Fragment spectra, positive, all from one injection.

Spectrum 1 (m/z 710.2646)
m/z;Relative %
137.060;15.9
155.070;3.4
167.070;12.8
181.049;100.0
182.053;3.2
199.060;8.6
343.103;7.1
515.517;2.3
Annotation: C33H44NO16+; most likely C33H40O16 as [M+NH4]+. No structure assigned. Class: Tannins. It comes off at 3.0 min.
Peak assignments: 343.103 C15H19O9+; 199.060 C9H11O5+; 181.049 C9H9O4+; 167.070 C9H11O3+; 137.060 C8H9O2+

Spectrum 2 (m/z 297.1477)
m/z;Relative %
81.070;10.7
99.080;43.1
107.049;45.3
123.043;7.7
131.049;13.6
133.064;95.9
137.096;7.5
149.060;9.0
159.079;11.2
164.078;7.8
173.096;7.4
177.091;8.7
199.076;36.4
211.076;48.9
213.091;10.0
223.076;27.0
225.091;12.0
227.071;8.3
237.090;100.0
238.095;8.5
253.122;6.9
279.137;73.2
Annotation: Ion formula C19H21O3+; adduct and structure open. It comes off at 3.0 min.
Peak assignments: 279.137 C19H19O2+ (loss of H2O); 253.122 C17H17O2+ (loss of C2H4O); 237.090 C16H13O2+ (loss of C3H8O); 227.071 C14H11O3+ (loss of C5H10); 225.091 C15H13O2+ (loss of C4H8O); 223.076 C15H11O2+ (loss of C4H10O); 213.091 C14H13O2+ (loss of C5H8O); 211.076 C14H11O2+ (loss of C5H10O); 199.076 C13H11O2+ (loss of C6H10O); 177.091 C11H13O2+; 173.096 C12H13O+; 149.060 C9H9O2+; 137.096 C9H13O+; 133.064 C9H9O+; 131.049 C9H7O+; 123.043 C7H7O2+; 107.049 C7H7O+; 99.080 C6H11O+; 81.070 C6H9+

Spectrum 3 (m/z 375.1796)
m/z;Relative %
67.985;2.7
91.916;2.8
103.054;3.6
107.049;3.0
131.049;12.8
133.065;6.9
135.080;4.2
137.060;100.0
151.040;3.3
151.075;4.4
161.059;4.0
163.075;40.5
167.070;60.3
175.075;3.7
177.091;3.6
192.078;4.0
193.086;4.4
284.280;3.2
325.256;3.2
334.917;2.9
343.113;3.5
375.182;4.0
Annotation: Ion formula C21H27O6+; adduct and structure open. It comes off at 3.0 min.
Structure candidates, most likely first: 18% COc1cc(CC(CO)C(CO)Cc2cc(OC)c(O)c(OC)c2)ccc1O as [M+H-H2O]+; 4% COc1cc(CC2COCC2Cc2cc(OC)c(O)c(OC)c2)ccc1O as [M+H]+ (in silico); 78% other
Peak assignments: 375.182 C21H27O6+ precursor; 193.086 C11H13O3+; 167.070 C9H11O3+; 163.075 C10H11O2+; 161.059 C10H9O2+; 151.075 C9H11O2+; 137.060 C8H9O2+; 135.080 C9H11O+; 133.065 C9H9O+; 131.049 C9H7O+

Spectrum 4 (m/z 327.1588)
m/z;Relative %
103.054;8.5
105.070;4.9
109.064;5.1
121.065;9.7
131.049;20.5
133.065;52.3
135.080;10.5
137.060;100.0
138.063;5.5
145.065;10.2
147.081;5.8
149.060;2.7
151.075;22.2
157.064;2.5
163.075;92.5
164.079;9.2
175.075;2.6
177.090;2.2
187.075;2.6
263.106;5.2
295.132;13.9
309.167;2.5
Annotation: Ion formula C20H23O4+; adduct and structure open. It comes off at 3.1 min.
Structure candidates, most likely first: 30% Secoisolariciresinol, COc1cc(CC(CO)C(CO)Cc2ccc(O)c(OC)c2)ccc1O as [M+H-2H2O]+; 3% COc1ccc2c(c1)CC(C1COc3ccc(OC)cc3C1)CO2 as [M+H]+; 67% other
Peak assignments: 295.132 C19H19O3+ (loss of CH4O); 263.106 C18H15O2+ (loss of C2H8O2); 163.075 C10H11O2+; 151.075 C9H11O2+; 147.081 C10H11O+; 145.065 C10H9O+; 137.060 C8H9O2+; 135.080 C9H11O+; 133.065 C9H9O+; 131.049 C9H7O+; 121.065 C8H9O+; 109.064 C7H9O+; 105.070 C8H9+; 103.054 C8H7+

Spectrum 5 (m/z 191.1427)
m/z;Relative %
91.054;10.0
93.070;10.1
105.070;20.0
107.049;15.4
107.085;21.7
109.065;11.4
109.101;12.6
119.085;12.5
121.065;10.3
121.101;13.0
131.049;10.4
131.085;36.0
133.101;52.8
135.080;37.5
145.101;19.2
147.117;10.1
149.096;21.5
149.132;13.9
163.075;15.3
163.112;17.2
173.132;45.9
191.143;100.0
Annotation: Ion formula C13H19O+; adduct and structure open. It comes off at 3.1 min.
Peak assignments: 191.143 C13H19O+ precursor; 173.132 C13H17+ (loss of H2O); 163.112 C11H15O+ (loss of C2H4); 149.132 C11H17+ (loss of C2H2O); 149.096 C10H13O+ (loss of C3H6); 147.117 C11H15+ (loss of C2H4O); 145.101 C11H13+ (loss of C2H6O); 135.080 C9H11O+ (loss of C4H8); 133.101 C10H13+ (loss of C3H6O); 131.085 C10H11+ (loss of C3H8O); 121.101 C9H13+ (loss of C4H6O); 121.065 C8H9O+ (loss of C5H10); 119.085 C9H11+ (loss of C4H8O); 109.101 C8H13+ (loss of C5H6O); 109.065 C7H9O+ (loss of C6H10); 107.085 C8H11+ (loss of C5H8O); 107.049 C7H7O+ (loss of C6H12); 105.070 C8H9+ (loss of C5H10O); 93.070 C7H9+ (loss of C6H10O); 91.054 C7H7+

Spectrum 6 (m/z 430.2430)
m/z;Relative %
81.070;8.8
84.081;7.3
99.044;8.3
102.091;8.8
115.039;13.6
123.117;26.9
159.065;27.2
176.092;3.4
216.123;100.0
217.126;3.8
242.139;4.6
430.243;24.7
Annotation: Ion formula C21H36NO8+; adduct and structure open. It comes off at 3.1 min.
Peak assignments: 430.243 C21H36NO8+ precursor; 242.139 C12H20NO4+; 216.123 C10H18NO4+; 159.065 C7H11O4+; 123.117 C9H15+; 115.039 C5H7O3+; 102.091 C5H12NO+; 99.044 C5H7O2+; 84.081 C5H10N+; 81.070 C6H9+

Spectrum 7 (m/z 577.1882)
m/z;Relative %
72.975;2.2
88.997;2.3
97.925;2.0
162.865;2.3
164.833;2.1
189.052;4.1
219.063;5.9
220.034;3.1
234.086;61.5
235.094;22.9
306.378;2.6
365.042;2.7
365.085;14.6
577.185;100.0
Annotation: Unassigned. It comes off at 3.1 min.

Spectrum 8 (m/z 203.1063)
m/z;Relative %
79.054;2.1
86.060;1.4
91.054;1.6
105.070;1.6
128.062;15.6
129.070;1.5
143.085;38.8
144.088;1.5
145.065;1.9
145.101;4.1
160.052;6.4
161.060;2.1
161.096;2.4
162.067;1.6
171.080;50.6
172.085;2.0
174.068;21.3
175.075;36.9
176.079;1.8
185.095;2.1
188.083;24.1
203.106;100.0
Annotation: Ion formula C13H15O2+; adduct and structure open. It comes off at 3.1 min.
Peak assignments: 203.106 C13H15O2+ precursor; 188.083 C12H12O2+•; 185.095 C13H13O+ (loss of H2O); 175.075 C11H11O2+ (loss of C2H4); 174.068 C11H10O2+•; 171.080 C12H11O+ (loss of CH4O); 161.096 C11H13O+ (loss of C2H2O); 161.060 C10H9O2+ (loss of C3H6); 160.052 C10H8O2+•; 145.101 C11H13+ (loss of C2H2O2); 143.085 C11H11+ (loss of C2H4O2); 128.062 C10H8+•; 79.054 C6H7+

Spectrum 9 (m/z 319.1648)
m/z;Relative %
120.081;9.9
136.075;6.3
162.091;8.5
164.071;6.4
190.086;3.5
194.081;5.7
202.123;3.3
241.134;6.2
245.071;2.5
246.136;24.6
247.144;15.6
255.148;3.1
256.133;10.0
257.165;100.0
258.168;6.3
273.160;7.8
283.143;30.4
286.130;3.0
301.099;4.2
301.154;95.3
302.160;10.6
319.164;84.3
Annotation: C17H23N2O4+; most likely C17H22N2O4 as [M+H]+. No structure assigned. It comes off at 3.1 min.
Peak assignments: 319.164 C17H23N2O4+ precursor; 301.154 C17H21N2O3+ (loss of H2O); 283.143 C17H19N2O2+ (loss of 2 H2O); 273.160 C16H21N2O2+ (loss of CH2O2); 257.165 C16H21N2O+ (loss of CH2O3); 256.133 C16H18NO2+ (loss of CH5NO2); 247.144 C14H19N2O2+ (loss of C3H4O2); 246.136 C14H18N2O2+•; 241.134 C15H17N2O+ (loss of C2H6O3); 194.081 C10H12NO3+; 164.071 C9H10NO2+; 162.091 C10H12NO+; 136.075 C8H10NO+; 120.081 C8H10N+

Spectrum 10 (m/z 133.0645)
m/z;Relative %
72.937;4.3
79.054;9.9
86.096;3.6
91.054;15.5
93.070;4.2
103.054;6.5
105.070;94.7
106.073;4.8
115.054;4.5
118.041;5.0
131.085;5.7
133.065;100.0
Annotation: Ion formula C9H9O+; adduct and structure open. May be an in-source fragment of scan 4. It comes off at 3.1 min.
Peak assignments: 133.065 C9H9O+ precursor; 115.054 C9H7+ (loss of H2O); 105.070 C8H9+ (loss of CO); 103.054 C8H7+ (loss of CH2O); 91.054 C7H7+ (loss of C2H2O); 79.054 C6H7+ (loss of C3H2O)

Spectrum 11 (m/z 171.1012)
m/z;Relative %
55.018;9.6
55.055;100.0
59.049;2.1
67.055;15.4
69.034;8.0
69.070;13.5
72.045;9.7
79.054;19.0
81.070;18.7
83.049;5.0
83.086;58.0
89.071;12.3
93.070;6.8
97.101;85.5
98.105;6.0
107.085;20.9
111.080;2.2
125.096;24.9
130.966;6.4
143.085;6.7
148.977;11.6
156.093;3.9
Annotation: Ion formula C9H15O3+; adduct and structure open. Class: Lactones. It comes off at 3.1 min.
Peak assignments: 125.096 C8H13O+ (loss of CH2O2); 107.085 C8H11+ (loss of CH2O2 + H2O); 97.101 C7H13+ (loss of C2H2O3); 93.070 C7H9+ (loss of C2H6O3); 83.086 C6H11+ (loss of C3H4O3); 83.049 C5H7O+ (loss of C4H8O2); 81.070 C6H9+ (loss of C3H6O3); 79.054 C6H7+ (loss of C3H8O3); 69.070 C5H9+; 69.034 C4H5O+; 67.055 C5H7+; 55.055 C4H7+; 55.018 C3H3O+

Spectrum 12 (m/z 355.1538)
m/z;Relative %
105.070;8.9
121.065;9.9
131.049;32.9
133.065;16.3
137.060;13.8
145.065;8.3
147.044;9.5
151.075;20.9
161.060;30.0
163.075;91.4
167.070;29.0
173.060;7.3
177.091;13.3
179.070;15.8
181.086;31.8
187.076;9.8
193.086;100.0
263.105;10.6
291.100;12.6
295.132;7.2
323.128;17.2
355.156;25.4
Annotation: Ion formula C21H23O5+; adduct and structure open. It comes off at 3.1 min.
Peak assignments: 355.156 C21H23O5+ precursor; 323.128 C20H19O4+ (loss of CH4O); 295.132 C19H19O3+ (loss of C2H4O2); 291.100 C19H15O3+ (loss of C2H8O2); 263.105 C18H15O2+ (loss of C3H8O3); 193.086 C11H13O3+; 187.076 C12H11O2+; 181.086 C10H13O3+; 179.070 C10H11O3+; 177.091 C11H13O2+; 173.060 C11H9O2+; 167.070 C9H11O3+; 163.075 C10H11O2+; 161.060 C10H9O2+; 151.075 C9H11O2+; 147.044 C9H7O2+; 145.065 C10H9O+; 137.060 C8H9O2+; 133.065 C9H9O+; 131.049 C9H7O+; 121.065 C8H9O+; 105.070 C8H9+

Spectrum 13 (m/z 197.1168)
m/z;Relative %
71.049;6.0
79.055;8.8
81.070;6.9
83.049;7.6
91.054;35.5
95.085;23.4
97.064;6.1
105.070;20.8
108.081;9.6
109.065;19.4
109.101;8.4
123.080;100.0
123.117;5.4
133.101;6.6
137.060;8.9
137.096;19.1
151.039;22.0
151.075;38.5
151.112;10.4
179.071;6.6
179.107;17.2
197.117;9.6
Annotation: Ion formula C11H17O3+; adduct and structure open. It comes off at 3.1 min.
Peak assignments: 197.117 C11H17O3+ precursor; 179.107 C11H15O2+ (loss of H2O); 151.112 C10H15O+ (loss of CH2O2); 151.075 C9H11O2+ (loss of C2H6O); 137.096 C9H13O+ (loss of C2H4O2); 137.060 C8H9O2+ (loss of C3H8O); 133.101 C10H13+ (loss of CH2O2 + H2O); 123.117 C9H15+ (loss of C2H2O3); 123.080 C8H11O+ (loss of C3H6O2); 109.101 C8H13+ (loss of C3H4O3); 109.065 C7H9O+ (loss of C4H8O2); 105.070 C8H9+ (loss of C3H8O3); 97.064 C6H9O+; 95.085 C7H11+; 91.054 C7H7+; 83.049 C5H7O+; 81.070 C6H9+; 79.055 C6H7+; 71.049 C4H7O+

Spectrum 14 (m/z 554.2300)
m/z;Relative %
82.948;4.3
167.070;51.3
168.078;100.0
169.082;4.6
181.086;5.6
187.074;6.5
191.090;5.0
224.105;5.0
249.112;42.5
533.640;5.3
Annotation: No annotation. It comes off at 3.2 min.

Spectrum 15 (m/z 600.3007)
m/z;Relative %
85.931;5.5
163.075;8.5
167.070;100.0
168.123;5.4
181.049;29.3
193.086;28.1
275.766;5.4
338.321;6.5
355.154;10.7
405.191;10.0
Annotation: C29H46NO12+; most likely C29H42O12 as [M+NH4]+. No structure assigned. It comes off at 3.2 min.
Peak assignments: 405.191 C22H29O7+; 193.086 C11H13O3+; 181.049 C9H9O4+; 167.070 C9H11O3+; 163.075 C10H11O2+

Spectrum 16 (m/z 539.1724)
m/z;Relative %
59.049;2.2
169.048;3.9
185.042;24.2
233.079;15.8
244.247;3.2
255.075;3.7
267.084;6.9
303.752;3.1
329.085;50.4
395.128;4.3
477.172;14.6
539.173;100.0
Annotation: C23H32NaO13+; most likely C23H32O13 as [M+Na]+. No structure assigned. Class: Saccharolipids. It comes off at 3.2 min.
Structure candidates for C23H32O13 [M+Na]+, most likely first: 44% COc1cc(C=CCO)cc(OC)c1OC1OC(COC(=O)CC(C)(O)CC(=O)O)C(O)C(O)C1O; 5% COC(=O)CCc1ccc(OC)cc1OC1OC(COC(=O)CC(C)(O)CC(=O)O)C(O)C(O)C1O; 51% other
Peak assignments: 539.173 C23H32NaO13+ precursor; 477.172 C22H30NaO10+ (loss of CH2O3); 329.085 C12H18NaO9+; 267.084 C11H16NaO6+; 233.079 C11H14NaO4+; 185.042 C6H10NaO5+; 169.048 C8H9O4+; 59.049 C3H7O+

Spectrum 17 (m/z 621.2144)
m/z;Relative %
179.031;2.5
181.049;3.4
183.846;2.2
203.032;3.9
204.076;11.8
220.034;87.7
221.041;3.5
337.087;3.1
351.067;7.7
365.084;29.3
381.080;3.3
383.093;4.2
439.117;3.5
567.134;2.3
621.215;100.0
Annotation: C28H38NaO14+; most likely C28H38O14 as [M+Na]+. No structure assigned. It comes off at 3.2 min.
Peak assignments: 621.215 C28H38NaO14+ precursor; 383.093 C15H20NaO10+; 365.084 C15H18NaO9+; 351.067 C14H16NaO9+; 220.034 C9H9NaO5+•; 204.076 C10H13NaO3+•; 203.032 C9H8NaO4+

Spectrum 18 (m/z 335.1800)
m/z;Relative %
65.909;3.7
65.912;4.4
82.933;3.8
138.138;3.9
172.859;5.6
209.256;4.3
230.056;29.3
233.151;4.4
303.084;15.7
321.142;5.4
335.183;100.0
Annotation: No annotation. It comes off at 3.2 min.

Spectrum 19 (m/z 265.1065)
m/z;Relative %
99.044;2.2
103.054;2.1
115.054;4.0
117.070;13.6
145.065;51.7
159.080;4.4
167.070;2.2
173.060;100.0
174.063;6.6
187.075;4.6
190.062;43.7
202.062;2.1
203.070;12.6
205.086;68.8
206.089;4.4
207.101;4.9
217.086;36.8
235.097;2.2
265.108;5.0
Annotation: Ion formula C14H17O5+; adduct and structure open. It comes off at 3.2 min.
Peak assignments: 265.108 C14H17O5+ precursor; 217.086 C13H13O3+ (loss of CH4O2); 207.101 C12H15O3+ (loss of C2H2O2); 205.086 C12H13O3+ (loss of C2H4O2); 203.070 C12H11O3+ (loss of C2H6O2); 190.062 C11H10O3+•; 187.075 C12H11O2+ (loss of C2H6O3); 173.060 C11H9O2+ (loss of C3H8O3); 159.080 C11H11O+; 145.065 C10H9O+; 117.070 C9H9+

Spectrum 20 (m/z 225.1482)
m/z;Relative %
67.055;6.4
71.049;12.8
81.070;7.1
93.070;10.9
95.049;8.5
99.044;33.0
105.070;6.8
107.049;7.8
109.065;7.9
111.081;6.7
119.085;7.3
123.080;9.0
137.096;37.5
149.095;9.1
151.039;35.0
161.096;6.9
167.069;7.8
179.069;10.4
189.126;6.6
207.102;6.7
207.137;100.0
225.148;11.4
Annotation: C13H21O3+; most likely C13H20O3 as [M+H]+. No structure assigned. It comes off at 3.2 min.
Peak assignments: 225.148 C13H21O3+ precursor; 207.137 C13H19O2+ (loss of H2O); 167.069 C9H11O3+ (loss of C4H10); 161.096 C11H13O+ (loss of C2H8O2); 149.095 C10H13O+ (loss of C3H8O2); 137.096 C9H13O+ (loss of C4H8O2); 123.080 C8H11O+; 119.085 C9H11+; 111.081 C7H11O+; 109.065 C7H9O+; 107.049 C7H7O+; 105.070 C8H9+; 99.044 C5H7O2+; 95.049 C6H7O+; 93.070 C7H9+; 81.070 C6H9+; 71.049 C4H7O+; 67.055 C5H7+

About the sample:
Organism: Homo sapiens
Acquired on: Q Exactive
Study design: Human stool metabolomics from healthy adults sampled at baseline and during sleep restriction or sleep loss. Samples were collected at two visits, with repeated injections of each sample. Blanks, wash runs and a standard mix serve as controls.
Extract: ethanol-water (9:1)
Treatment: sleep restriction/sleep loss
Time: visit 1
Material: stool
Method: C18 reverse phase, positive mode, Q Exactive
Title: ONR Primary - Stool
